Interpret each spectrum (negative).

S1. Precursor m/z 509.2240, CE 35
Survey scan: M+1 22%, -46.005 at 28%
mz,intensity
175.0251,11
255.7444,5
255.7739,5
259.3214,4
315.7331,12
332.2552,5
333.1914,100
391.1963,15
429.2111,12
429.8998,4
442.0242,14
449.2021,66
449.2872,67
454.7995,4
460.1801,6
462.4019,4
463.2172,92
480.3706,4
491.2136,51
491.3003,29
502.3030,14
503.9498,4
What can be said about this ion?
The ion is C22H37O13-. Retention 2471 s.

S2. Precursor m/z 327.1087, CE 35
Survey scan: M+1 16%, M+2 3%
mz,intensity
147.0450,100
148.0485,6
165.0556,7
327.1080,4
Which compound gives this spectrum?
Ion C15H19O8-, likely [M-H]- of C15H20O8; structure open. Retention 2361 s.

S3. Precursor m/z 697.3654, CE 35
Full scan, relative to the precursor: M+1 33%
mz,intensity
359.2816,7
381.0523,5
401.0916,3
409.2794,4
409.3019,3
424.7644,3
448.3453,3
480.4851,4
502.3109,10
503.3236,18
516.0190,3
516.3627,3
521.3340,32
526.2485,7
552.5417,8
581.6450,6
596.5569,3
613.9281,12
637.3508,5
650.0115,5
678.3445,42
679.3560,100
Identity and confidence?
Formula C42H51FN2O6 ([M-H]-), rings plus double bonds: 18. No structure assigned. Retention 2660 s.

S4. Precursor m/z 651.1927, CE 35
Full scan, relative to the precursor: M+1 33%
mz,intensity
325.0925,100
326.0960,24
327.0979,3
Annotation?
The ion is C30H35O16-. Retention 2215 s.

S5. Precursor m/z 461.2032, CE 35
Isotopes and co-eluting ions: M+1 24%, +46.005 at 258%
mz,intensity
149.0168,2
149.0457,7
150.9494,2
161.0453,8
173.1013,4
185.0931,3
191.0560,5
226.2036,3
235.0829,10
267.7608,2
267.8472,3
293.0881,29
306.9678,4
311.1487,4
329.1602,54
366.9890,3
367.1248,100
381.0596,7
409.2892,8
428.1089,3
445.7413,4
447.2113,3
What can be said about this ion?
The ion is C21H33O11-. Retention 2608 s.

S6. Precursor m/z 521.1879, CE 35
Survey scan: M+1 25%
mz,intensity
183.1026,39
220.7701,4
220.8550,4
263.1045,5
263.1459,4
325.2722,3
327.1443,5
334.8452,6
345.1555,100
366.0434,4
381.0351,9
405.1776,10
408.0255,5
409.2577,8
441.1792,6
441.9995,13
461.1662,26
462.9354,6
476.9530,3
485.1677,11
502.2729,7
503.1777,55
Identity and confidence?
The ion is C22H33O14-. Retention 2204 s.

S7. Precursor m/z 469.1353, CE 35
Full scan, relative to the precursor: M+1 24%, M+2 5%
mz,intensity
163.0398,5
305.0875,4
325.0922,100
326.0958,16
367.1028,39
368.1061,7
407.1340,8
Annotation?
Ion C21H25O12-, likely [M-H]- of C21H26O12; structure open. Retention 2746 s.

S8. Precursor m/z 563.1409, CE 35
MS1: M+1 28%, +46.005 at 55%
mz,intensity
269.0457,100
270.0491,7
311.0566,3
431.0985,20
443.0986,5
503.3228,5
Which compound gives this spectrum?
[M-H]- of Apiin (C26H28O14); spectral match. O=c1cc(-c2ccc(O)cc2)oc2cc(OC3OC(CO)C(O)C(O)C3OC3OCC(O)(CO)C3O)cc(O)c12 Stereochemistry is not determined. (Phenylpropanoids and polyketides / Flavonoids). Retention 2821 s.

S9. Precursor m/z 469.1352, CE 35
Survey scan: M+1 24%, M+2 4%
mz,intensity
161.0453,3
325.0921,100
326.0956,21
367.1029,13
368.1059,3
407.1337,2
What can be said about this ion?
Ion C21H25O12-, likely [M-H]- of C21H26O12; structure open. Retention 2619 s.

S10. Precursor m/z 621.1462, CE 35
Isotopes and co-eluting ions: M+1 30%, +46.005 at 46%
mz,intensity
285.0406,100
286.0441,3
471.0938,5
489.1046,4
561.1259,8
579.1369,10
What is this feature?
Ion C28H29O16-, likely [M-H]- of C28H30O16; structure open. Retention 2817 s.

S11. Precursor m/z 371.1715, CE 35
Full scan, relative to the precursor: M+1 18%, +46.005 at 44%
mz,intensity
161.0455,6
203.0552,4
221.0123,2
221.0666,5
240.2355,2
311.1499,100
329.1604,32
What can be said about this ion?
The ion is C18H27O8-. Retention 2890 s.

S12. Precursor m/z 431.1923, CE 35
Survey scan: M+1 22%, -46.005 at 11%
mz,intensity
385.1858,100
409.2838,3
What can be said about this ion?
The ion is C20H31O10-. Retention 2375 s.

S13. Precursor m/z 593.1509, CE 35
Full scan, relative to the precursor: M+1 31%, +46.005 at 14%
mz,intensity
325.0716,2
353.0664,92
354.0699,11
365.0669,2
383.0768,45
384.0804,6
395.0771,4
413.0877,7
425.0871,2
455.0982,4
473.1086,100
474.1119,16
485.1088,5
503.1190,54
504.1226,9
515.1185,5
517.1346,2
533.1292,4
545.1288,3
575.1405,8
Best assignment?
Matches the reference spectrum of Vicenin 2. Formula C27H30O15, ion [M-H]-, structure c1cc(-c2cc(=O)c3c(O)c(C4OC(CO)C(O)C(O)C4O)c(O)c(C4OC(CO)C(O)C(O)C4O)c3o2)ccc1O. Compound class: Flavonoids. Retention 2244 s.

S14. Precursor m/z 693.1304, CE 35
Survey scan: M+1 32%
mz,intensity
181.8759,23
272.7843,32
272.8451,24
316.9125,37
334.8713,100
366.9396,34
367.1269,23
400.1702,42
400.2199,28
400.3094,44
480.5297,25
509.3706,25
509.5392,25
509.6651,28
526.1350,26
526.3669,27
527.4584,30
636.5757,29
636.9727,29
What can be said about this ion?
Unknown. Retention 2726 s.

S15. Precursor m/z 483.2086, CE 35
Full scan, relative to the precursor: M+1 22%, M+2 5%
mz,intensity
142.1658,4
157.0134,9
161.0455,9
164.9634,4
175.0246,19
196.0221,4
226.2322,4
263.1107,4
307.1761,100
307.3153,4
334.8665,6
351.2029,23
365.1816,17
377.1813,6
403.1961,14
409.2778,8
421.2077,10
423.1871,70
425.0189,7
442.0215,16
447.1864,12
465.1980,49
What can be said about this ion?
The ion is C20H35O13-. Retention 2237 s.

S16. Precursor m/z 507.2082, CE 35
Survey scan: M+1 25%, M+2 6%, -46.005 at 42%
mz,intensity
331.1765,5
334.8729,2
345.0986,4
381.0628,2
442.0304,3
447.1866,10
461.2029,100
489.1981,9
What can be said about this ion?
The ion is C22H35O13-. Retention 2245 s.

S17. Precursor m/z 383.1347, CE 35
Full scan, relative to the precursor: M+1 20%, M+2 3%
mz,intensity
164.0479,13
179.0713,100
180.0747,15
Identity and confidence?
Ion C18H23O9-, likely [M-H]- of C18H24O9; structure open. Retention 2971 s.

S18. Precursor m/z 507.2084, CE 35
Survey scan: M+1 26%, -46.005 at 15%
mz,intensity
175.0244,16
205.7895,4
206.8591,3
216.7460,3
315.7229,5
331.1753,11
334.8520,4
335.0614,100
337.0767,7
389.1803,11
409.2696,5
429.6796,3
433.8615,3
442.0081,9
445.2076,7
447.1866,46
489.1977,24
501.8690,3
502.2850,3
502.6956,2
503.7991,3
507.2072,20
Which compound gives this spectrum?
Ion formula probably C22H35O13-. Retention 2364 s.

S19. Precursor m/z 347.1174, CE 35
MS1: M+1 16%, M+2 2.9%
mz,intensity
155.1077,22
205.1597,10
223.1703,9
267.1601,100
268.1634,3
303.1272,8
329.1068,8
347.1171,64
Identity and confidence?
Ion C15H23O7S-, likely [M-H]- of C15H24O7S; structure open. Retention 2675 s.

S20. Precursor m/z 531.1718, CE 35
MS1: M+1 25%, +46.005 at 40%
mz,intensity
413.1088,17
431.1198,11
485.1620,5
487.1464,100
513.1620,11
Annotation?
Level 4: C23H32O14 | [M-H]-. Retention 2262 s.

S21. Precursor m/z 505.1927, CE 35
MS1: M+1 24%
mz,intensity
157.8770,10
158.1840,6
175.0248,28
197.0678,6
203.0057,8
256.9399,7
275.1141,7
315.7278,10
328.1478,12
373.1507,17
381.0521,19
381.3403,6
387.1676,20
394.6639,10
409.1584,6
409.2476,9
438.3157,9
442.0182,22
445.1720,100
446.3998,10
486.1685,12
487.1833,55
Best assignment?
The ion is C22H33O13-. Retention 2413 s.

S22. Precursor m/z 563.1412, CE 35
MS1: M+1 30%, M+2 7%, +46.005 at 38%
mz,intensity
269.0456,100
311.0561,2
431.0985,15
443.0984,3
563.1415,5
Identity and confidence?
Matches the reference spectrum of Apiin. Formula C26H28O14, ion [M-H]-, structure O=c1cc(-c2ccc(O)cc2)oc2cc(OC3OC(CO)C(O)C(O)C3OC3OCC(O)(CO)C3O)cc(O)c12. Regioisomers cannot be ruled out by MS2. Compound class: Phenylpropanoids and polyketides > Flavonoids. Retention 2867 s.

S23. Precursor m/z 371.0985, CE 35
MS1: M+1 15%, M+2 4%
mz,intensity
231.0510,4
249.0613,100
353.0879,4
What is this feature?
The ion is C16H19O10-. Retention 2523 s.

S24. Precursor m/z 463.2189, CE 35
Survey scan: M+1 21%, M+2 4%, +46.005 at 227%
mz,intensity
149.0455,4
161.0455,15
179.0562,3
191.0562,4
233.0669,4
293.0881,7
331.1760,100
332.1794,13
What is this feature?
Ion C21H35O11-, likely [M-H]- of C21H36O11; structure open. Retention 2427 s.
Candidates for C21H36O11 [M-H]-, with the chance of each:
  C=CC(C)(CCC=C(C)CO)OC1OC(COC2OCC(O)C(O)C2O)C(O)C(O)C1O: 0.05
  CC1(C)C2CC(OC3OC(COC4OCC(O)(CO)C4O)C(O)C(O)C3O)C1(C)CC2O: 0.05
  none of these: 0.90

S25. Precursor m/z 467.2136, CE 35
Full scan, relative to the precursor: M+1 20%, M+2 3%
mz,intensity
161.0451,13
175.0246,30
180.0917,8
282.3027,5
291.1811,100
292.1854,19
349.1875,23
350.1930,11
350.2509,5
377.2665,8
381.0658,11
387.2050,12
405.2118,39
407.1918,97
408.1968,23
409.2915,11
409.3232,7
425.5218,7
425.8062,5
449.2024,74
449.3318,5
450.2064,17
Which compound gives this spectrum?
The ion is C20H35O12-. Retention 2881 s.

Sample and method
Listed for the study as a whole: Petroselinum crispum, blank sample
Acquired on: LTQ-FT (Thermo Fisher Scientific)
Sample metadata: organism: Petroselinum crispum; tissue: shoot; treatment: greenhouse grown, 15N labeled
Project: LC-MS analysis of parsley
